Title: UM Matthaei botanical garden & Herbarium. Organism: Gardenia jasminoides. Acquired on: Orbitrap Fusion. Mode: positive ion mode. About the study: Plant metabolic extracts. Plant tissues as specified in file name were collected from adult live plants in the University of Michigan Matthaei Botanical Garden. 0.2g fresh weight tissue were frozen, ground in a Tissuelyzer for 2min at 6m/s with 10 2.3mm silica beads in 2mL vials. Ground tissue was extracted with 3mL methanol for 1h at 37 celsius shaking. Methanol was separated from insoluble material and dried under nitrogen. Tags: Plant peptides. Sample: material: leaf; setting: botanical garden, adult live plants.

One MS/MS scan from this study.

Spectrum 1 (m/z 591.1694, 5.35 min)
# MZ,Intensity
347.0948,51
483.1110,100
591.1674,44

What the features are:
1 (591.1694): The ion is C26H32NaO14+. Confidence 0.99.
Annotated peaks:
- 347.0948: C12H20NaO10+
- 483.1110: C19H24NaO13+
- 591.1674: C26H32NaO14+ (precursor)
